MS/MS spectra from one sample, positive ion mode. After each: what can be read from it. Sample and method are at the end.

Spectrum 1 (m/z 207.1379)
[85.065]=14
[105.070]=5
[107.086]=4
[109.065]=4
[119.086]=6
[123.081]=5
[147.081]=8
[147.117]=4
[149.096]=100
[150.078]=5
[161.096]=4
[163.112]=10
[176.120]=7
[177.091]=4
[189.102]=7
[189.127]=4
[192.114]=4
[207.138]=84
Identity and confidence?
Assigned ions: 163.112 C11H15O+, 85.065 C5H9O+. The ion is C13H19O2+. Observed at 154 s.

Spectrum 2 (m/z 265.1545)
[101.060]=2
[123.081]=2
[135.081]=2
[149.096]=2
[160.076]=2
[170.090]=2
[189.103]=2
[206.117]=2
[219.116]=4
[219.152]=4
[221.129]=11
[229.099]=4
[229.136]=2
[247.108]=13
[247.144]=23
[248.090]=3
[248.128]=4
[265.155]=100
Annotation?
Assigned ions: 247.144 C14H19N2O2+, 221.129 C12H17N2O2+, 189.103 C11H13N2O+. The ion is C14H21N2O3+. Observed at 154 s.

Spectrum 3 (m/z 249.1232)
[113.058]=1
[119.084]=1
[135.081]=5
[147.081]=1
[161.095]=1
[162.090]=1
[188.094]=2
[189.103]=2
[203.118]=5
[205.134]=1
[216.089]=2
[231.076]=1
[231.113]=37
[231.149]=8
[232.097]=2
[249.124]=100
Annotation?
Fragment formulas: 232.097 C13H14NO3+, 231.113 C13H15N2O2+, 203.118 C12H15N2O+, 189.103 C11H13N2O+. The ion is C13H17N2O3+. Observed at 155 s.
Chance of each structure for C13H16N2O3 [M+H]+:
- CC1=C(N2CC2)C(=O)C(CCO)=C(N2CC2)C1=O (0.07)
- Cc1c(CO)c2c(n1C)C(=O)C=C(N(C)C)C2=O (0.07)
- other (0.86)

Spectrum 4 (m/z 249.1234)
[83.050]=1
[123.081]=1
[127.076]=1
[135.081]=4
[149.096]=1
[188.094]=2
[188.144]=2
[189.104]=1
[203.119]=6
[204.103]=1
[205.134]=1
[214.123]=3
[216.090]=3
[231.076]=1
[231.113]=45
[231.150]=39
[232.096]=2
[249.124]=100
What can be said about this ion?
Peaks explained: 231.113 C13H15N2O2+, 203.119 C12H15N2O+. The ion is C13H17N2O3+. Observed at 148 s.

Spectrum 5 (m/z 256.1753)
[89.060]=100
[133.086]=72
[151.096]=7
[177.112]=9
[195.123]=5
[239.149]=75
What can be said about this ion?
Main product ions: 195.123 C8H19O5+, 177.112 C8H17O4+, 151.096 C6H15O4+, 89.060 C4H9O2+. C10H22O6, seen as [M+NH4]+; assigned to pentaethylene glycol, OCCOCCOCCOCCOCCO. Likely class: Organooxygen compounds. Observed at 141 s.
Chance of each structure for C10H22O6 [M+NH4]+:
- pentaethylene glycol, OCCOCCOCCOCCOCCO (0.91)
- other (0.09)

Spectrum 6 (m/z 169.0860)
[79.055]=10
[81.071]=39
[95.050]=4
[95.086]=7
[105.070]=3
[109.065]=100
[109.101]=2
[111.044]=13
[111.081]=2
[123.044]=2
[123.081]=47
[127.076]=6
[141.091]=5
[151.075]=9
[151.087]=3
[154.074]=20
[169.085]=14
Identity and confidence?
Fragment formulas: 111.044 C6H7O2+, 109.065 C7H9O+, 81.071 C6H9+, 79.055 C6H7+. The ion is C9H13O3+. Observed at 127 s.

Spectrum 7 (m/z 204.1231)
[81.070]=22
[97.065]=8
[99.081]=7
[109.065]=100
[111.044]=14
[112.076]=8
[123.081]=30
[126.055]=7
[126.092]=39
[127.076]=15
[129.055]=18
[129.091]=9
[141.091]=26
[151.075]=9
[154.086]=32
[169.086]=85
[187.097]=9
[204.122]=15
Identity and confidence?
Peaks explained: 169.086 C9H13O3+, 154.086 C8H12NO2+, 141.091 C8H13O2+, 129.055 C6H9O3+, 109.065 C7H9O+, 81.070 C6H9+. The ion is C9H18NO4+. Observed at 136 s.

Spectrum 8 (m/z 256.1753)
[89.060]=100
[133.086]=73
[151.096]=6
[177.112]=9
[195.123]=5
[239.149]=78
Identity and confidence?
Peaks explained: 239.149 C10H23O6+, 195.123 C8H19O5+, 177.112 C8H17O4+, 151.096 C6H15O4+, 89.060 C4H9O2+. C10H22O6, seen as [M+NH4]+; assigned to pentaethylene glycol, OCCOCCOCCOCCOCCO. Likely class: Organooxygen compounds. Observed at 147 s.
Chance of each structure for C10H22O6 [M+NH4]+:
- pentaethylene glycol, OCCOCCOCCOCCOCCO (0.91)
- other (0.09)

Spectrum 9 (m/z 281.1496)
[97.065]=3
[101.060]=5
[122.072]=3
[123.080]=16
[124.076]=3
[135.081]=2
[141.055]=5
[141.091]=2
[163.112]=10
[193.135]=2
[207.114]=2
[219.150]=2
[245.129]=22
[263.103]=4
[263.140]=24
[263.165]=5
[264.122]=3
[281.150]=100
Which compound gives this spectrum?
Fragments: 263.140 C14H19N2O3+, 245.129 C14H17N2O2+, 163.112 C11H15O+, 101.060 C5H9O2+. Ion formula probably C14H21N2O4+. Observed at 129 s.

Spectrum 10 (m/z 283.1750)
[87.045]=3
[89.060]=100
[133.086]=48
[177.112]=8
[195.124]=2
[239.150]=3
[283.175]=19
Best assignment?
Main product ions: 177.112 C8H17O4+, 89.060 C4H9O2+. [M+H]+ of Hexaethylene glycol (C12H26O7); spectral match. OCCOCCOCCOCCOCCOCCO Isomers are not excluded. Observed at 134 s.

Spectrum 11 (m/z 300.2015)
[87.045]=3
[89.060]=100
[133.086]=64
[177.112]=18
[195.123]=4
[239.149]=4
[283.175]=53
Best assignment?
Fragments: 239.149 C10H23O6+, 89.060 C4H9O2+. C12H26O7, seen as [M+NH4]+; assigned to Hexaethylene glycol, OCCOCCOCCOCCOCCOCCO. Likely class: Organooxygen compounds. Observed at 137 s.
Chance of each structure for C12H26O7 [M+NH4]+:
- Hexaethylene glycol, OCCOCCOCCOCCOCCOCCO (0.95)
- other (0.05)

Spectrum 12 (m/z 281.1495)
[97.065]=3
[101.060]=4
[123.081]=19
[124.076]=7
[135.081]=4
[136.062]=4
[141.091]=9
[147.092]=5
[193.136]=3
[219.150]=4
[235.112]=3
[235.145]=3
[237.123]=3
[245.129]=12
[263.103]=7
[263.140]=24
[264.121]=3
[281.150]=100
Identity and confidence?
Ion formula probably C14H21N2O4+. Observed at 146 s.

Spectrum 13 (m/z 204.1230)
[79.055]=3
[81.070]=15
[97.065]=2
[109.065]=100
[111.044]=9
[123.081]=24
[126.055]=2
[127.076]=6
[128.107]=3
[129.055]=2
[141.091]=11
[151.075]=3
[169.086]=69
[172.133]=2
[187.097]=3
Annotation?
Peaks explained: 169.086 C9H13O3+, 141.091 C8H13O2+, 109.065 C7H9O+, 81.070 C6H9+. C9H18NO4+; most likely C9H14O4 as [M+NH4]+. No structure assigned. Likely class: Lactones. Observed at 152 s.
Chance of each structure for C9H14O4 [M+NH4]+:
- 3-(2,2-dimethyl-5-oxooxolan-3-yl)propanoic acid, CC1(C)OC(=O)CC1CCC(=O)O (0.06)
- 3-hydroxy-5,5-dimethyl-3-(2-oxopropyl)oxolan-2-one, CC(=O)CC1(O)CC(C)(C)OC1=O (0.04)
- other (0.90)

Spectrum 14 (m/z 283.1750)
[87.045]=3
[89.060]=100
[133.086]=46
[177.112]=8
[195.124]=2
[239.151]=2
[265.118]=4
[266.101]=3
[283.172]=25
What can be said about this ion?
Fragments: 177.112 C8H17O4+, 89.060 C4H9O2+. [M+H]+ of Hexaethylene glycol (C12H26O7); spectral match. OCCOCCOCCOCCOCCOCCO. Compound class: Organooxygen compounds. Observed at 128 s.

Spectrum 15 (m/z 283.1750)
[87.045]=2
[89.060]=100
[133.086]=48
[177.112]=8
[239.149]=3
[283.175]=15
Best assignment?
Assigned ions: 239.149 C10H23O6+, 177.112 C8H17O4+, 89.060 C4H9O2+, 87.045 C4H7O2+. Neutral formula C12H26O7 ([M+H]+); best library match Hexaethylene glycol, SMILES OCCOCCOCCOCCOCCOCCO. A positional isomer or stereoisomer could give the same spectrum. Possibly an in-source product of scan 11. Observed at 140 s.

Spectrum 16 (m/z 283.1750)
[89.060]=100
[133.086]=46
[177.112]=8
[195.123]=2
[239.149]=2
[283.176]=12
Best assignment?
Assigned ions: 239.149 C10H23O6+, 177.112 C8H17O4+, 89.060 C4H9O2+. C12H26O7, seen as [M+H]+. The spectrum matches Hexaethylene glycol, C(COCCOCCOCCO)OCCOCCO (MSI level 2). Stereochemistry is not determined. Belongs to Organic oxygen compounds / Organooxygen compounds. Observed at 152 s.

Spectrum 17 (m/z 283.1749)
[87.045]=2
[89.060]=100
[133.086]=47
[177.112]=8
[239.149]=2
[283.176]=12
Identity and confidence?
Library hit: Hexaethylene glycol; C12H26O7; [M+H]+; OCCOCCOCCOCCOCCOCCO. Regioisomers cannot be ruled out by MS2. (Organooxygen compounds). Observed at 146 s.

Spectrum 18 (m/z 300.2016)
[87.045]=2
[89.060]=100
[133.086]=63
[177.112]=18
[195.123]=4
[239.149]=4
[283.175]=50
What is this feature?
Peaks explained: 195.123 C8H19O5+, 89.060 C4H9O2+. C12H26O7, seen as [M+NH4]+; assigned to Hexaethylene glycol, OCCOCCOCCOCCOCCOCCO. Observed at 148 s.
Chance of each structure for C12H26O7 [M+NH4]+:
- Hexaethylene glycol, OCCOCCOCCOCCOCCOCCO (0.95)
- other (0.05)

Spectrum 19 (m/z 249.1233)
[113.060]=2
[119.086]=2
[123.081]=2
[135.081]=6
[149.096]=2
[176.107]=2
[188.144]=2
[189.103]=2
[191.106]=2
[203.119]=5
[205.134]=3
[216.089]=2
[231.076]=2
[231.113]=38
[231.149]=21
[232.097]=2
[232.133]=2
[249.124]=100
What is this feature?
Main product ions: 231.113 C13H15N2O2+, 203.119 C12H15N2O+. The ion is C13H17N2O3+. Observed at 132 s.

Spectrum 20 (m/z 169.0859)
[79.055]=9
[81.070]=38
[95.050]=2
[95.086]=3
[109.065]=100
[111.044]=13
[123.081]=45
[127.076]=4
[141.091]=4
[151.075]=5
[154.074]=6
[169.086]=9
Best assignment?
Fragment formulas: 111.044 C6H7O2+, 109.065 C7H9O+, 81.070 C6H9+, 79.055 C6H7+. The ion is C9H13O3+. Observed at 154 s.

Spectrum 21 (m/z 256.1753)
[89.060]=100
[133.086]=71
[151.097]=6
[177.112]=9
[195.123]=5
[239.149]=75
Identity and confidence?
Main product ions: 239.149 C10H23O6+, 177.112 C8H17O4+, 151.097 C6H15O4+, 89.060 C4H9O2+. C10H22O6, seen as [M+NH4]+; assigned to pentaethylene glycol, OCCOCCOCCOCCOCCO. Likely class: Organooxygen compounds. Observed at 129 s.
Chance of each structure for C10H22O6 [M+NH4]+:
- pentaethylene glycol, OCCOCCOCCOCCOCCO (0.91)
- other (0.09)

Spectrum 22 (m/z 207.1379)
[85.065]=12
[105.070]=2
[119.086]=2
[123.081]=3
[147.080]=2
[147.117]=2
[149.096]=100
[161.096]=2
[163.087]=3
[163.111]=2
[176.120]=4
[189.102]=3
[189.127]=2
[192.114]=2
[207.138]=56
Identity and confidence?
The ion is C13H19O2+. Observed at 147 s.

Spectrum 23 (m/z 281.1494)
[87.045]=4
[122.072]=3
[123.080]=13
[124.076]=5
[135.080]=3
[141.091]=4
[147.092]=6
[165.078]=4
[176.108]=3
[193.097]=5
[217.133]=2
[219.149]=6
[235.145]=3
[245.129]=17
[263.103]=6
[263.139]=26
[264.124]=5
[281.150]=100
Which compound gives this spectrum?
Assigned ions: 263.139 C14H19N2O3+, 245.129 C14H17N2O2+, 219.149 C13H19N2O+. The ion is C14H21N2O4+. Observed at 153 s.

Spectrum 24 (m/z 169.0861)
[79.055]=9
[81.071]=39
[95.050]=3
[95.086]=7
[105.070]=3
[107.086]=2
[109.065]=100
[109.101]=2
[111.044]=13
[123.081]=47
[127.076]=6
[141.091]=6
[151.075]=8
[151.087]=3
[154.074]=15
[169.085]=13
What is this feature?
Assigned ions: 151.075 C9H11O2+, 111.044 C6H7O2+, 109.065 C7H9O+, 95.086 C7H11+, 81.071 C6H9+, 79.055 C6H7+. The ion is C9H13O3+. Observed at 133 s.

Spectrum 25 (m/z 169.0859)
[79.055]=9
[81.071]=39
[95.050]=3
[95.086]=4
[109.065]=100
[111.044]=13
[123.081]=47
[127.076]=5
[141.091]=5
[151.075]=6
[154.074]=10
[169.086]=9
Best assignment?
Fragment formulas: 111.044 C6H7O2+, 109.065 C7H9O+, 81.071 C6H9+, 79.055 C6H7+. The ion is C9H13O3+. Observed at 148 s.

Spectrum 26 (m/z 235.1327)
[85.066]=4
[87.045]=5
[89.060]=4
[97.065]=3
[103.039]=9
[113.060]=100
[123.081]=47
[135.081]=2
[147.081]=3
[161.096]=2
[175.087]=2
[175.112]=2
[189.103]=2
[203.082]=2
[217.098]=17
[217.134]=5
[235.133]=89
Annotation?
Main product ions: 113.060 C6H9O2+, 103.039 C4H7O3+, 87.045 C4H7O2+. The ion is C14H19O3+. Observed at 135 s.

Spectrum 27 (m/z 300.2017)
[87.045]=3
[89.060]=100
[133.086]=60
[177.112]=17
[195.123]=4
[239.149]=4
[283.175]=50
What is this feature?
C12H26O7, seen as [M+NH4]+; assigned to Hexaethylene glycol, OCCOCCOCCOCCOCCOCCO. Likely class: Organooxygen compounds. Observed at 130 s.
Chance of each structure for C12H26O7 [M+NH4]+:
- Hexaethylene glycol, OCCOCCOCCOCCOCCOCCO (0.95)
- other (0.05)

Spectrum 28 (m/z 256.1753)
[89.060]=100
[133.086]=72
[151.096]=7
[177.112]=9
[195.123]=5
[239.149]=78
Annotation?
Main product ions: 177.112 C8H17O4+, 89.060 C4H9O2+. C10H22O6, seen as [M+NH4]+; assigned to pentaethylene glycol, OCCOCCOCCOCCOCCO. Likely class: Organooxygen compounds. Observed at 135 s.
Chance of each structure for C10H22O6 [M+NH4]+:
- pentaethylene glycol, OCCOCCOCCOCCOCCO (0.91)
- other (0.09)

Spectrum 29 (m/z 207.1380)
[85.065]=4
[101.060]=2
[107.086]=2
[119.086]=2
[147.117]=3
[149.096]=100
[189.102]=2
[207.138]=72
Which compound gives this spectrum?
The ion is C13H19O2+. Observed at 128 s.

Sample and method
Source given for the study: environmental samples
Instrument: Q Exactive
Material: seawater dissolved organic matter
Extract: PPL solid-phase extraction
Method: positive mode
Data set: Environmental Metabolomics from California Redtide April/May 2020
